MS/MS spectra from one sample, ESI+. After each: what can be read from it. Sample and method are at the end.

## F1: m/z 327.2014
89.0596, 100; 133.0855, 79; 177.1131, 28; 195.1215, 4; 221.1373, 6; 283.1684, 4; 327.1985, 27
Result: [M+H]+ of C14H30O8: heptaethylene glycol, OCCOCCOCCOCCOCCOCCOCCO, or an isomer much like it. Likely class: Organooxygen compounds. Observed at 0.6 min.
Peaks:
m/z 89.0596 C4H9O2+
m/z 133.0855 C6H13O3+
m/z 195.1215 C8H19O5+
m/z 221.1373 C10H21O5+
m/z 327.1985 C14H31O8+ precursor
Ranked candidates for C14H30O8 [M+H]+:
heptaethylene glycol, OCCOCCOCCOCCOCCOCCOCCO 48%
something else 52%

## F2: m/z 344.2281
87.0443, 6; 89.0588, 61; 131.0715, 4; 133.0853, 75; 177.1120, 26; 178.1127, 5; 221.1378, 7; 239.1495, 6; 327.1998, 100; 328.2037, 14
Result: [M+NH4]+ of C14H30O8: heptaethylene glycol, OCCOCCOCCOCCOCCOCCOCCO, or an isomer much like it. Observed at 0.6 min.
Peaks:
m/z 87.0443 C4H7O2+
m/z 89.0588 C4H9O2+
m/z 133.0853 C6H13O3+
m/z 177.1120 C8H17O4+
m/z 239.1495 C10H23O6+
m/z 327.1998 C14H31O8+ loss of NH3
Ranked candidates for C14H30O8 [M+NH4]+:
heptaethylene glycol, OCCOCCOCCOCCOCCOCCOCCO 47%
something else 53%

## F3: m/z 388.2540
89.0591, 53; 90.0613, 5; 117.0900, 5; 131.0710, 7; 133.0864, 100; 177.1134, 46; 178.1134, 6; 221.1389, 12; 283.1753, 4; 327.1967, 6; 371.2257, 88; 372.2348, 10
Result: Composition C16H38NO9+; not identified further. Observed at 0.6 min.
Peaks:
m/z 89.0591 C4H9O2+
m/z 117.0900 C6H13O2+
m/z 133.0864 C6H13O3+
m/z 177.1134 C11H15NO+•
m/z 283.1753 C12H27O7+
m/z 371.2257 C16H35O9+ loss of NH3

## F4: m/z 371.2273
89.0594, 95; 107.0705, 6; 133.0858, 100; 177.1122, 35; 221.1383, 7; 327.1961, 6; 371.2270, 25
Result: Composition C16H35O9+; not identified further. Observed at 0.6 min.
Peaks:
m/z 89.0594 C4H9O2+
m/z 107.0705 C4H11O3+
m/z 133.0858 C6H13O3+
m/z 177.1122 C8H17O4+
m/z 221.1383 C10H21O5+
m/z 371.2270 C16H35O9+ precursor

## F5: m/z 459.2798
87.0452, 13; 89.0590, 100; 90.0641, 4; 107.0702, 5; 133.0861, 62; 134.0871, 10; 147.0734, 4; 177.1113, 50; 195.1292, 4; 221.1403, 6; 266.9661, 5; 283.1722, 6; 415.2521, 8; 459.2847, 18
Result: Level 3: C20H42O11 | [M+H]+ | decaethylene glycol or isomer | C(COCCOCCOCCOCCOCCO)OCCOCCOCCOCCO. Observed at 0.8 min.
Peaks:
m/z 89.0590 C4H9O2+
m/z 107.0702 C4H11O3+
m/z 133.0861 C6H13O3+
m/z 177.1113 C8H17O4+
m/z 415.2521 C18H39O10+ loss of C2H4O

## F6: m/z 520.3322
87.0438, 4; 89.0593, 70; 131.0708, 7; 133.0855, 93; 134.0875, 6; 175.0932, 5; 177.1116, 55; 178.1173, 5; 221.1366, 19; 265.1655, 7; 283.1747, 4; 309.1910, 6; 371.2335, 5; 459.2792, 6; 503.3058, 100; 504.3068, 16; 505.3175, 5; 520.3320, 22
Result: Tentative: undecaethylene glycol (C22H46O12, [M+NH4]+), OCCOCCOCCOCCOCCOCCOCCOCCOCCOCCOCCO, or a close isomer. Observed at 1.4 min.
Peaks:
m/z 87.0438 C4H7O2+
m/z 89.0593 C4H9O2+
m/z 131.0708 C6H11O3+
m/z 133.0855 C6H13O3+
m/z 177.1116 C8H17O4+
m/z 221.1366 C10H21O5+
m/z 503.3058 C22H47O12+ loss of NH3
m/z 520.3320 C22H50NO12+ precursor

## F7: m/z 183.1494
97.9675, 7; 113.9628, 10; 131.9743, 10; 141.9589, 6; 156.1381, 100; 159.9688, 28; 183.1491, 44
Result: Likely formula C10H18N2O ([M+H]+, ion C10H19N2O+). Observed at 1.5 min.
Peaks:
m/z 156.1381 C9H18NO+ loss of HCN
m/z 183.1491 C10H19N2O+ precursor

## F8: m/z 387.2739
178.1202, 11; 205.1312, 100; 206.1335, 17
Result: Composition C20H36N4NaO2+; not identified further. Observed at 1.5 min.
Peaks:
m/z 178.1202 C9H17NNaO+
m/z 205.1312 C10H18N2NaO+

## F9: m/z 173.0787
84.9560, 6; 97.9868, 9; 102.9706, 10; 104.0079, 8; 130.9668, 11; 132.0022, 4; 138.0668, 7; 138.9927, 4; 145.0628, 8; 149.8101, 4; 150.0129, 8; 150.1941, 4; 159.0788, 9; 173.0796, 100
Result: No annotation. Observed at 1.5 min.

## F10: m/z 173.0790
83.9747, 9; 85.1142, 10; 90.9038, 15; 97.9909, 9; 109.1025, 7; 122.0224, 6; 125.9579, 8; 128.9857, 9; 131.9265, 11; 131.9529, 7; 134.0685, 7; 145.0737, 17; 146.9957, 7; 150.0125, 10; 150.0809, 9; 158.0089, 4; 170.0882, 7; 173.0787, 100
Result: Unassigned. Observed at 1.5 min.

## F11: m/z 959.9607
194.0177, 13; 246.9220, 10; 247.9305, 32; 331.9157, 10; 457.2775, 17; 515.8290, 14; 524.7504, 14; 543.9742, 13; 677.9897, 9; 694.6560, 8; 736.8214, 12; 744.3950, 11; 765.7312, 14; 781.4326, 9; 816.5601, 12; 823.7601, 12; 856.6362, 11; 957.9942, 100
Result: No annotation. Observed at 1.9 min.

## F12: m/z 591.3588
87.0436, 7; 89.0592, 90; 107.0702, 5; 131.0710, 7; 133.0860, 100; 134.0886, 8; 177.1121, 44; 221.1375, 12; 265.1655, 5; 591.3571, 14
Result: [M+H]+, C26H54O14, OCCOCCOCCOCCOCCOCCOCCOCCOCCOCCOCCOCCOCCO, HO-PEG13-OH [level 2]. Observed at 2.3 min.
Peaks:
m/z 87.0436 C4H7O2+
m/z 89.0592 C4H9O2+
m/z 133.0860 C6H13O3+
m/z 177.1121 C8H17O4+
m/z 221.1375 C10H21O5+
m/z 591.3571 C26H55O14+ precursor

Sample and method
Sample origin: Homo sapiens
Mass spectrometer: maXis
Sample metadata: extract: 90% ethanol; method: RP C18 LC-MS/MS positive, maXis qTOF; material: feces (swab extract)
Study: AMG 500 antibiotics 09222016
